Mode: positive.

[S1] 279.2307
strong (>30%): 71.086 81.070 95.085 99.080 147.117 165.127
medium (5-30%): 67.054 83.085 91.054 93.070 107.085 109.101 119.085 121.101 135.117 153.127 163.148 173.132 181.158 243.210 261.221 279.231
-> Ion formula C18H31O2+; adduct and structure open. Likely class: Fatty Acyls. (p = 1.00). Retention 7.5 min.
Fragment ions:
- 279.231 C18H31O2+ (precursor)
- 261.221 C18H29O+
- 243.210 C18H27+
- 181.158 C12H21O+
- 165.127 C11H17O+
- 163.148 C12H19+
- 153.127 C10H17O+
- 147.117 C11H15+
- 135.117 C10H15+
- 121.101 C9H13+
- 119.085 C9H11+
- 109.101 C8H13+
- 107.085 C8H11+
- 99.080 C6H11O+
- 95.085 C7H11+
- 93.070 C7H9+
- 91.054 C7H7+
- 83.085 C6H11+
- 81.070 C6H9+
- 71.086 C5H11+
- 67.054 C5H7+

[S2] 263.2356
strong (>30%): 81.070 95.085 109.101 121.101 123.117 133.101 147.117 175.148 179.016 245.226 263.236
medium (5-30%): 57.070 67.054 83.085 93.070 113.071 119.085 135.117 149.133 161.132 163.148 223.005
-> Ion formula C18H31O+; adduct and structure open. Likely class: Fatty Acyls. (p = 1.00). Retention 7.5 min.
Fragment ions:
- 263.236 C18H31O+ (precursor)
- 245.226 C18H29+
- 175.148 C13H19+
- 163.148 C12H19+
- 161.132 C12H17+
- 149.133 C11H17+
- 147.117 C11H15+
- 135.117 C10H15+
- 133.101 C10H13+
- 123.117 C9H15+
- 121.101 C9H13+
- 119.085 C9H11+
- 109.101 C8H13+
- 95.085 C7H11+
- 93.070 C7H9+
- 83.085 C6H11+
- 81.070 C6H9+
- 67.054 C5H7+
- 57.070 C4H9+

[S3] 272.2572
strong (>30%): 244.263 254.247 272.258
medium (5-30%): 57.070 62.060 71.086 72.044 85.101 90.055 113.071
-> Likely formula C16H33NO2 ([M+H]+, ion C16H34NO2+). (p = 0.86). Retention 7.6 min.
Fragment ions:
- 272.258 C16H34NO2+ (precursor)
- 254.247 C16H32NO+
- 244.263 C15H34NO+
- 90.055 C3H8NO2+
- 85.101 C6H13+
- 72.044 C3H6NO+
- 71.086 C5H11+
- 62.060 C2H8NO+
- 57.070 C4H9+

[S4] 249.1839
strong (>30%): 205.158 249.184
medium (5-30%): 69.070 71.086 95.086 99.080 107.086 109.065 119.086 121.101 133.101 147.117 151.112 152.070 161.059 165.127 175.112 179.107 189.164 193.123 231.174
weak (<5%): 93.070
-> Ion formula C16H25O2+; adduct and structure open. (p = 1.00). Retention 7.5 min.
Fragment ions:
- 249.184 C16H25O2+ (precursor)
- 231.174 C16H23O+
- 205.158 C14H21O+
- 193.123 C12H17O2+
- 189.164 C14H21+
- 179.107 C11H15O2+
- 175.112 C12H15O+
- 165.127 C11H17O+
- 151.112 C10H15O+
- 147.117 C11H15+
- 133.101 C10H13+
- 121.101 C9H13+
- 119.086 C9H11+
- 109.065 C7H9O+
- 107.086 C8H11+
- 99.080 C6H11O+
- 95.086 C7H11+
- 93.070 C7H9+
- 71.086 C5H11+
- 69.070 C5H9+

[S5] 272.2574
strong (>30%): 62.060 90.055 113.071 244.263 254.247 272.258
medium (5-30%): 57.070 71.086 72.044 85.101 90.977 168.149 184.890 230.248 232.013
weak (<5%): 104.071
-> Likely formula C16H33NO2 ([M+H]+, ion C16H34NO2+). (p = 0.85). Retention 7.4 min.
Fragment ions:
- 272.258 C16H34NO2+ (precursor)
- 254.247 C16H32NO+
- 244.263 C15H34NO+
- 230.248 C14H32NO+
- 104.071 C4H10NO2+
- 90.055 C3H8NO2+
- 85.101 C6H13+
- 72.044 C3H6NO+
- 71.086 C5H11+
- 62.060 C2H8NO+
- 57.070 C4H9+

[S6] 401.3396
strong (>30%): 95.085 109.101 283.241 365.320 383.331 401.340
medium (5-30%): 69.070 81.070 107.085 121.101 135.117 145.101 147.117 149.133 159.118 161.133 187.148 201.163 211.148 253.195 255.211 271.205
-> Ion formula C27H45O2+; adduct and structure open. Likely class: Steroids and steroid derivatives. (p = 1.00). Retention 7.5 min.
Fragment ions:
- 401.340 C27H45O2+ (precursor)
- 383.331 C27H43O+
- 365.320 C27H41+
- 283.241 C21H31+
- 271.205 C19H27O+
- 255.211 C19H27+
- 211.148 C16H19+
- 201.163 C15H21+
- 187.148 C14H19+
- 161.133 C12H17+
- 159.118 C12H15+
- 149.133 C11H17+
- 147.117 C11H15+
- 145.101 C11H13+
- 135.117 C10H15+
- 121.101 C9H13+
- 109.101 C8H13+
- 107.085 C8H11+
- 95.085 C7H11+
- 81.070 C6H9+
- 69.070 C5H9+

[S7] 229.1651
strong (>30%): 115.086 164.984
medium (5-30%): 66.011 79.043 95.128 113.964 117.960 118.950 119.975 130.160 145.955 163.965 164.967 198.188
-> Ion formula C10H21N4O2+; adduct and structure open. (p = 0.99). Retention 7.6 min.
Fragment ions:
- 115.086 C5H11N2O+

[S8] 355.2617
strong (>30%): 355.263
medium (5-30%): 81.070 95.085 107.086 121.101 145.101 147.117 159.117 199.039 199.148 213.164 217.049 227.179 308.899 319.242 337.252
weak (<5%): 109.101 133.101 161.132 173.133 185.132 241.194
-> Ion formula C24H35O2+; adduct and structure open. (p = 0.91). Retention 7.5 min.
Fragment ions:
- 355.263 C24H35O2+ (precursor)
- 337.252 C24H33O+
- 319.242 C24H31+
- 241.194 C18H25+
- 227.179 C17H23+
- 213.164 C16H21+
- 199.148 C15H19+
- 185.132 C14H17+
- 173.133 C13H17+
- 161.132 C12H17+
- 159.117 C12H15+
- 147.117 C11H15+
- 145.101 C11H13+
- 133.101 C10H13+
- 121.101 C9H13+
- 109.101 C8H13+
- 107.086 C8H11+
- 95.085 C7H11+
- 81.070 C6H9+

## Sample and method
Organism or sample type: Panthera tigris
Acquired on: Q Exactive
Sample: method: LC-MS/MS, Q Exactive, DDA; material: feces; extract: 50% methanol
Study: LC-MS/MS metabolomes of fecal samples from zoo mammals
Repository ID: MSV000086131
